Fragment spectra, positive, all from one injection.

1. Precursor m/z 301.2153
- mz 187.1115 intensity 860 [C13H15O+]
- mz 193.1221 intensity 85 [C12H17O2+]
- mz 199.1115 intensity 61 [C14H15O+]
- mz 201.1271 intensity 52 [C14H17O+]
- mz 207.1374 intensity 42 [C13H19O2+ loss of C7H10]
- mz 231.1378 intensity 84 [C15H19O2+ loss of C5H10]
- mz 241.1590 intensity 41 [C17H21O+ loss of C3H8O]
- mz 283.2050 intensity 65 [C20H27O+ loss of H2O]
- mz 286.0465 intensity 38
- mz 301.2155 intensity 999 [C20H29O2+ precursor]
ID: Ion formula C20H29O2+; adduct and structure open. Retention 559 s.

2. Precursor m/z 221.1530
- mz 137.0592 intensity 94 [C8H9O2+ loss of C6H12]
- mz 161.1320 intensity 116 [C12H17+ loss of C2H4O2]
- mz 163.1114 intensity 88 [C11H15O+ loss of C3H6O]
- mz 175.1477 intensity 79 [C13H19+ loss of CH2O2]
- mz 197.0378 intensity 57
- mz 203.1060 intensity 66
- mz 203.1425 intensity 170 [C14H19O+ loss of H2O]
- mz 211.0536 intensity 77
- mz 215.0485 intensity 107
- mz 221.1520 intensity 999 [C14H21O2+ precursor]
ID: Ion formula C14H21O2+; adduct and structure open. Retention 469 s.

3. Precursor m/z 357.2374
- mz 242.1371 intensity 18
- mz 253.1543 intensity 54 [C13H21N2O3+]
- mz 255.1697 intensity 344 [C13H23N2O3+]
- mz 265.1904 intensity 13
- mz 269.1145 intensity 12
- mz 271.1636 intensity 14
- mz 293.1854 intensity 35
- mz 325.2112 intensity 999 [C17H29N2O4+ loss of CH4O]
- mz 339.1933 intensity 20
ID: Ion formula C18H33N2O5+; adduct and structure open. Retention 499 s.

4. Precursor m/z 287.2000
- mz 171.0807 intensity 31 [C12H11O+]
- mz 213.1268 intensity 101 [C15H17O+ loss of C4H10O]
- mz 227.1427 intensity 156 [C16H19O+ loss of C3H8O]
- mz 229.1222 intensity 33 [C15H17O2+ loss of C4H10]
- mz 241.1590 intensity 46 [C17H21O+ loss of C2H6O]
- mz 241.1940 intensity 45 [C18H25+ loss of CH2O2]
- mz 269.1169 intensity 35
- mz 269.1528 intensity 63
- mz 269.1895 intensity 191 [C19H25O+ loss of H2O]
- mz 287.2014 intensity 999 [C19H27O2+ precursor]
ID: Ion formula C19H27O2+; adduct and structure open. Retention 532 s.

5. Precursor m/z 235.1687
- mz 147.1165 intensity 48 [C11H15+ loss of C4H8O2]
- mz 151.0386 intensity 96
- mz 175.1117 intensity 61 [C12H15O+ loss of C3H8O]
- mz 175.1478 intensity 93 [C13H19+ loss of C2H4O2]
- mz 177.1273 intensity 65 [C12H17O+ loss of C3H6O]
- mz 189.1635 intensity 74 [C14H21+ loss of CH2O2]
- mz 199.1476 intensity 51 [C15H19+ loss of 2 H2O]
- mz 217.1228 intensity 52
- mz 217.1584 intensity 168 [C15H21O+ loss of H2O]
- mz 235.1680 intensity 999 [C15H23O2+ precursor]
ID: Ion formula C15H23O2+; adduct and structure open. Retention 508 s.

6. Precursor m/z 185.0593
- mz 129.0696 intensity 42 [C10H9+ loss of C2O2]
- mz 141.0696 intensity 29 [C11H9+ loss of CO2]
- mz 143.0851 intensity 10
- mz 157.0645 intensity 32 [C11H9O+ loss of CO]
- mz 157.1007 intensity 21
- mz 161.0381 intensity 5
- mz 170.1092 intensity 6
- mz 185.0592 intensity 999 [C12H9O2+ precursor]
ID: Ion formula C12H9O2+; adduct and structure open. Retention 490 s.

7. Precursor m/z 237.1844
- mz 95.0852 intensity 92 [C7H11+]
- mz 109.1008 intensity 91 [C8H13+]
- mz 121.1009 intensity 334 [C9H13+]
- mz 139.1115 intensity 160 [C9H15O+ loss of C6H10O]
- mz 159.1165 intensity 208 [C12H15+ loss of C3H10O2]
- mz 161.1322 intensity 349 [C12H17+ loss of C3H8O2]
- mz 177.1634 intensity 335 [C13H21+ loss of C2H4O2]
- mz 201.1634 intensity 380 [C15H21+ loss of 2 H2O]
- mz 219.1739 intensity 420 [C15H23O+ loss of H2O]
- mz 237.1841 intensity 999 [C15H25O2+ precursor]
ID: Ion formula C15H25O2+; adduct and structure open. Retention 509 s.

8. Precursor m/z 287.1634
- mz 145.1010 intensity 17
- mz 159.0801 intensity 919 [C11H11O+]
- mz 171.0800 intensity 56 [C12H11O+]
- mz 185.0957 intensity 61 [C13H13O+]
- mz 199.1479 intensity 17
- mz 223.1478 intensity 26
- mz 227.1428 intensity 14
- mz 241.1582 intensity 195 [C17H21O+ loss of CH2O2]
- mz 269.1534 intensity 25
- mz 287.1636 intensity 999 [C18H23O3+ precursor]
ID: Ion formula C18H23O3+; adduct and structure open. Likely class: Prenol lipids. Retention 505 s.

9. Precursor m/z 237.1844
- mz 95.0851 intensity 88 [C7H11+]
- mz 159.1163 intensity 100 [C12H15+ loss of C3H10O2]
- mz 161.1324 intensity 92 [C12H17+ loss of C3H8O2]
- mz 163.1112 intensity 86 [C11H15O+ loss of C4H10O]
- mz 177.1272 intensity 114 [C12H17O+ loss of C3H8O]
- mz 201.1633 intensity 178 [C15H21+ loss of 2 H2O]
- mz 209.0963 intensity 131
- mz 219.1371 intensity 164
- mz 219.1741 intensity 288 [C15H23O+ loss of H2O]
- mz 237.1830 intensity 999 [C15H25O2+ precursor]
ID: C15H25O2+; most likely C15H24O2 as [M+H]+. No structure assigned. Retention 488 s.

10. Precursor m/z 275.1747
- mz 85.1008 intensity 122 [C6H13+]
- mz 98.0232 intensity 551 [C4H4NO2+]
- mz 102.1274 intensity 65 [C6H16N+]
- mz 174.0546 intensity 188 [C10H8NO2+]
- mz 182.1171 intensity 999 [C10H16NO2+ loss of C6H7N]
- mz 215.0700 intensity 41
- mz 215.1056 intensity 42 [C14H15O2+ loss of C2H8N2]
- mz 229.1942 intensity 62
- mz 257.1534 intensity 76
- mz 257.1894 intensity 107
ID: C16H23N2O2+; most likely C16H22N2O2 as [M+H]+. No structure assigned. Likely class: Benzene and substituted derivatives. Retention 512 s.

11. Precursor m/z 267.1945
- mz 93.0695 intensity 72 [C7H9+]
- mz 95.0487 intensity 167 [C6H7O+]
- mz 107.0851 intensity 82 [C8H11+]
- mz 121.1008 intensity 77 [C9H13+]
- mz 133.1008 intensity 64 [C10H13+]
- mz 173.1318 intensity 66 [C13H17+ loss of C3H10O3]
- mz 207.1739 intensity 209 [C14H23O+ loss of C2H4O2]
- mz 249.1503 intensity 63
- mz 249.1843 intensity 968 [C16H25O2+ loss of H2O]
- mz 267.1945 intensity 999 [C16H27O3+ precursor]
ID: C16H27O3+; most likely C16H26O3 as [M+H]+. No structure assigned. Retention 474 s.
Candidates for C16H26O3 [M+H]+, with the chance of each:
  9-(5-propylfuran-2-yl)nonanoic acid, CCCc1ccc(CCCCCCCCC(=O)O)o1 (8%)
  3,4-Dimethyl-5-propyl-2-furanheptanoic acid, CCCc1oc(CCCCCCC(=O)O)c(C)c1C (5%)
  not listed (87%)

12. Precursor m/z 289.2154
- mz 57.0706 intensity 100 [C4H9+]
- mz 100.0754 intensity 323
- mz 135.1165 intensity 115 [C10H15+]
- mz 156.1381 intensity 593
- mz 159.1166 intensity 99 [C12H15+]
- mz 187.1480 intensity 88 [C14H19+]
- mz 233.1532 intensity 79 [C15H21O2+ loss of C4H8]
- mz 243.2104 intensity 896 [C18H27+ loss of CH2O2]
- mz 271.2054 intensity 150 [C19H27O+ loss of H2O]
- mz 289.2158 intensity 999 [C19H29O2+ precursor]
ID: Ion formula C19H29O2+; adduct and structure open. Retention 557 s.

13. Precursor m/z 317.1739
- mz 123.0436 intensity 221 [C7H7O2+]
- mz 147.1163 intensity 221 [C11H15+]
- mz 165.1268 intensity 240 [C11H17O+]
- mz 167.0333 intensity 164 [C8H7O4+]
- mz 177.0540 intensity 415 [C10H9O3+]
- mz 185.0440 intensity 123
- mz 257.1526 intensity 355 [C17H21O2+ loss of C2H4O2]
- mz 275.1633 intensity 999 [C17H23O3+ loss of C2H2O]
- mz 299.1632 intensity 967 [C19H23O3+ loss of H2O]
- mz 317.1729 intensity 726 [C19H25O4+ precursor]
ID: C19H25O4+; most likely C19H24O4 as [M+H]+. No structure assigned. Retention 468 s.

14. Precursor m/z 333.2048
- mz 95.0852 intensity 17 [C7H11+]
- mz 109.1013 intensity 20 [C8H13+]
- mz 269.1896 intensity 40 [C19H25O+ loss of CH2O2 + H2O]
- mz 273.1842 intensity 39 [C18H25O2+ loss of C2H4O2]
- mz 283.2056 intensity 18
- mz 287.2003 intensity 81 [C19H27O2+ loss of CH2O2]
- mz 297.1829 intensity 27
- mz 315.1942 intensity 69 [C20H27O3+ loss of H2O]
- mz 315.2302 intensity 24
- mz 333.2033 intensity 999 [C20H29O4+ precursor]
ID: Ion formula C20H29O4+; adduct and structure open. Retention 521 s.

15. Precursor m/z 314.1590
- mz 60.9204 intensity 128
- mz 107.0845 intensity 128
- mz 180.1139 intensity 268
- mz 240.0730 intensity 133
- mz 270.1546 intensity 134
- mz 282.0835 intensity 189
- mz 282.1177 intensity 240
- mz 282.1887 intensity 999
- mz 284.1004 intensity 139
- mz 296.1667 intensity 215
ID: Unassigned. Retention 485 s.

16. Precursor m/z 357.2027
- mz 149.0931 intensity 40 [C8H14NaO+]
- mz 269.1140 intensity 438 [C15H18NaO3+ loss of C5H12O]
- mz 297.1111 intensity 14
- mz 297.1468 intensity 19
- mz 325.1395 intensity 17
- mz 325.2109 intensity 27
- mz 339.1585 intensity 26
- mz 339.1938 intensity 22
- mz 339.2316 intensity 14
- mz 357.2029 intensity 999 [C20H30NaO4+ precursor]
ID: C20H30NaO4+; most likely C20H30O4 as [M+Na]+. No structure assigned. Retention 494 s.

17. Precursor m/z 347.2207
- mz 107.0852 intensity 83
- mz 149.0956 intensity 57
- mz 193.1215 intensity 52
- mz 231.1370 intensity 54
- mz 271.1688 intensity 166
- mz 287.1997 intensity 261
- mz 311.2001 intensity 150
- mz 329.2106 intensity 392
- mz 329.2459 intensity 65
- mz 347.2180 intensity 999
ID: No annotation. Retention 545 s.

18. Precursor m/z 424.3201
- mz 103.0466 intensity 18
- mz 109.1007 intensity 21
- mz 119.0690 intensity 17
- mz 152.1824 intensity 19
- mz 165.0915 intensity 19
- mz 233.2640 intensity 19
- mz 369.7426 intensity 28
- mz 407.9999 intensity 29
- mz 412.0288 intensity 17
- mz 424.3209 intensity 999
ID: No annotation. Retention 552 s.

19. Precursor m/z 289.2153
- mz 99.0436 intensity 76 [C5H7O2+]
- mz 133.1006 intensity 63 [C10H13+]
- mz 201.1625 intensity 63 [C15H21+ loss of C4H8O2]
- mz 229.1581 intensity 73 [C16H21O+ loss of C3H8O]
- mz 233.1527 intensity 115 [C15H21O2+ loss of C4H8]
- mz 243.1745 intensity 80 [C17H23O+ loss of C2H6O]
- mz 243.2098 intensity 255 [C18H27+ loss of CH2O2]
- mz 271.1684 intensity 123
- mz 271.2050 intensity 205 [C19H27O+ loss of H2O]
- mz 289.2147 intensity 999 [C19H29O2+ precursor]
ID: Ion formula C19H29O2+; adduct and structure open. Retention 496 s.

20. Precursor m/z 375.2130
- mz 95.0843 intensity 6
- mz 109.0998 intensity 6
- mz 219.1346 intensity 6
- mz 273.1827 intensity 11 [C16H26NaO2+]
- mz 313.2133 intensity 126 [C19H30NaO2+ loss of CH2O3]
- mz 315.1896 intensity 11
- mz 331.2237 intensity 176 [C19H32NaO3+ loss of CO2]
- mz 357.2039 intensity 19
- mz 357.2420 intensity 11
- mz 375.2135 intensity 999 [C20H32NaO5+ precursor]
ID: C20H32NaO5+; most likely C20H32O5 as [M+Na]+. No structure assigned. Retention 528 s.
Candidates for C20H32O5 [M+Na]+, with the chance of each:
  Neorustmicin D, CCC1OC(=O)C(C)C(O)C(=O)CC(C)=CC(C)C(O)C(C)=CC1C (16%)
  Narbonolide, CCC1OC(=O)C(C)C(=O)C(C)C(O)C(C)CC(C)C(=O)C=CC1C (8%)
  Neorustmicin C, CCC1OC(=O)C(C)C(O)C(C)=CC(=O)CC(C)C(O)C(C)=CC1C (7%)
  not listed (69%)

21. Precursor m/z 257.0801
- mz 131.0488 intensity 90 [C9H7O+]
- mz 151.0389 intensity 7 [C8H7O3+]
- mz 153.0179 intensity 105 [C7H5O4+]
- mz 171.0283 intensity 16
- mz 173.0592 intensity 9 [C11H9O2+ loss of C4H4O2]
- mz 191.0699 intensity 7 [C11H11O3+ loss of C4H2O]
- mz 215.0684 intensity 12
- mz 229.0856 intensity 7
- mz 239.1062 intensity 7
- mz 257.0796 intensity 999 [C15H13O4+ precursor]
ID: [M+H]+ of Pinocembrin (C15H12O4); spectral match. O=C1CC(c2ccccc2)Oc2cc(O)cc(O)c21. (Phenylpropanoids and polyketides > Flavonoids). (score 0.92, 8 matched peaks). Retention 465 s.

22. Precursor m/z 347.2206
- mz 107.0851 intensity 103 [C8H11+]
- mz 193.1220 intensity 167 [C12H17O2+]
- mz 221.1168 intensity 261 [C13H17O3+]
- mz 231.1379 intensity 122 [C15H19O2+]
- mz 259.1686 intensity 213 [C17H23O2+ loss of C4H8O2]
- mz 271.1687 intensity 413 [C18H23O2+ loss of C3H8O2]
- mz 287.2001 intensity 423 [C19H27O2+ loss of C2H4O2]
- mz 311.1997 intensity 244 [C21H27O2+ loss of 2 H2O]
- mz 329.2105 intensity 538 [C21H29O3+ loss of H2O]
- mz 347.2193 intensity 999 [C21H31O4+ precursor]
ID: Ion formula C21H31O4+; adduct and structure open. Retention 559 s.

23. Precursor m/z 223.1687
- mz 121.1008 intensity 56 [C9H13+]
- mz 147.1163 intensity 72 [C11H15+ loss of C3H8O2]
- mz 165.1273 intensity 86 [C11H17O+ loss of C3H6O]
- mz 177.1634 intensity 77 [C13H21+ loss of CH2O2]
- mz 195.0800 intensity 94
- mz 203.0486 intensity 91
- mz 205.1225 intensity 63
- mz 205.1582 intensity 199 [C14H21O+ loss of H2O]
- mz 217.0645 intensity 179
- mz 223.1681 intensity 999 [C14H23O2+ precursor]
ID: Ion formula C14H23O2+; adduct and structure open. Retention 490 s.
Candidates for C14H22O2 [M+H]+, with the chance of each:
  Kobusone, CC1(C)CC2C(=O)CCC3OC3(C)CCC21 (32%)
  CC1CCC(O)(C(C)C)C2=CC(=O)CCC21 (20%)
  C=C(C)C1CCC2(C)CCC(=O)CC2(O)C1 (6%)
  not listed (42%)

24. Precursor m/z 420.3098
- mz 105.0694 intensity 820 [C8H9+]
- mz 130.0493 intensity 119 [C5H8NO3+]
- mz 148.0600 intensity 999 [C5H10NO4+]
- mz 232.1536 intensity 489 [C11H22NO4+]
- mz 252.1221 intensity 49 [C13H18NO4+]
- mz 316.2465 intensity 106 [C17H34NO4+]
- mz 336.2153 intensity 192 [C19H30NO4+ loss of C6H12]
- mz 407.9995 intensity 39
- mz 409.0035 intensity 37
- mz 420.3122 intensity 72 [C25H42NO4+ precursor]
ID: C25H42NO4+; most likely C25H41NO4 as [M+H]+. No structure assigned. Likely class: Carboxylic acids and derivatives. Retention 520 s.

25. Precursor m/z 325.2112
- mz 138.1273 intensity 51 [C9H16N+]
- mz 144.1015 intensity 28 [C7H14NO2+]
- mz 182.1170 intensity 35 [C10H16NO2+]
- mz 223.1436 intensity 102 [C12H19N2O2+]
- mz 255.1697 intensity 22 [C13H23N2O3+ loss of C4H6O]
- mz 263.1745 intensity 14 [C15H23N2O2+ loss of C2H6O2]
- mz 269.1853 intensity 27 [C14H25N2O3+ loss of C3H4O]
- mz 293.1853 intensity 272 [C16H25N2O3+ loss of CH4O]
- mz 295.2008 intensity 139 [C16H27N2O3+ loss of CH2O]
- mz 325.2110 intensity 999 [C17H29N2O4+ precursor]
ID: Ion formula C17H29N2O4+; adduct and structure open. Retention 527 s.

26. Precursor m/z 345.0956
- mz 203.1061 intensity 17
- mz 253.1574 intensity 11
- mz 271.1687 intensity 7
- mz 285.0766 intensity 6
- mz 285.1841 intensity 13
- mz 327.1947 intensity 7
- mz 330.0726 intensity 238 [C17H14O7+•]
- mz 345.0959 intensity 999 [C18H17O7+ precursor]
ID: C18H17O7+; most likely C18H16O7 as [M+H]+. No structure assigned. Likely class: Flavonoids. Retention 498 s.
Candidates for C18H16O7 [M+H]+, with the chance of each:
  Eupatilin, COc1ccc(-c2cc(=O)c3c(O)c(OC)c(O)cc3o2)cc1OC (13%)
  Ayanin, COc1cc(O)c2c(=O)c(OC)c(-c3ccc(OC)c(O)c3)oc2c1 (7%)
  Cirsilineol, COc1cc(-c2cc(=O)c3c(O)c(OC)c(OC)cc3o2)ccc1O (7%)
  Pachypodol, COc1cc(O)c2c(=O)c(OC)c(-c3ccc(O)c(OC)c3)oc2c1 (5%)
  santin, COc1ccc(-c2oc3cc(O)c(OC)c(O)c3c(=O)c2OC)cc1 (3%)
  not listed (65%)

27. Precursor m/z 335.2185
- mz 109.1009 intensity 8 [C8H13+]
- mz 111.0048 intensity 6
- mz 247.2026 intensity 151 [C15H28NaO+ loss of C3H4O3]
- mz 271.2052 intensity 9
- mz 273.2180 intensity 49 [C17H30NaO+ loss of CH2O3]
- mz 289.2139 intensity 22 [C17H30NaO2+ loss of CH2O2]
- mz 303.1567 intensity 7
- mz 307.1313 intensity 6
- mz 317.2081 intensity 167 [C18H30NaO3+ loss of H2O]
- mz 335.2178 intensity 999 [C18H32NaO4+ precursor]
ID: C18H32NaO4+; most likely C18H32O4 as [M+Na]+. No structure assigned. Retention 513 s.

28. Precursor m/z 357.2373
- mz 239.1389 intensity 12
- mz 242.1385 intensity 23
- mz 255.1699 intensity 154 [C13H23N2O3+]
- mz 271.1647 intensity 28
- mz 311.2323 intensity 14
- mz 325.1792 intensity 59
- mz 325.2112 intensity 999 [C17H29N2O4+ loss of CH4O]
- mz 339.2321 intensity 12
- mz 357.2362 intensity 178 [C18H33N2O5+ precursor]
ID: Ion formula C18H33N2O5+; adduct and structure open. Retention 526 s.

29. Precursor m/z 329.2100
- mz 193.1217 intensity 101 [C12H17O2+]
- mz 207.1010 intensity 70 [C12H15O3+]
- mz 217.1216 intensity 42 [C14H17O2+]
- mz 231.1376 intensity 99 [C15H19O2+ loss of C6H10O]
- mz 271.1687 intensity 157 [C18H23O2+ loss of C3H6O]
- mz 287.1633 intensity 134 [C18H23O3+ loss of C3H6]
- mz 287.1993 intensity 412 [C19H27O2+ loss of C2H2O]
- mz 301.2150 intensity 56 [C20H29O2+ loss of CO]
- mz 311.1997 intensity 222 [C21H27O2+ loss of H2O]
- mz 329.2100 intensity 999 [C21H29O3+ precursor]
ID: Ion formula C21H29O3+; adduct and structure open. Retention 559 s.

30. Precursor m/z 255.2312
- mz 83.0850 intensity 503 [C6H11+]
- mz 109.1009 intensity 508 [C8H13+]
- mz 135.1162 intensity 725 [C10H15+]
- mz 149.1320 intensity 633
- mz 213.1268 intensity 541
- mz 219.2104 intensity 999 [C16H27+ loss of 2 H2O]
- mz 227.0698 intensity 501
- mz 227.1068 intensity 669
- mz 237.1642 intensity 609
- mz 237.2210 intensity 595 [C16H29O+ loss of H2O]
ID: Ion formula C16H31O2+; adduct and structure open. Retention 551 s.

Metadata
Source given for the study: environmental samples
MS platform: LTQ Orbitrap Elite
Material: sea spray aerosol on filter
Title: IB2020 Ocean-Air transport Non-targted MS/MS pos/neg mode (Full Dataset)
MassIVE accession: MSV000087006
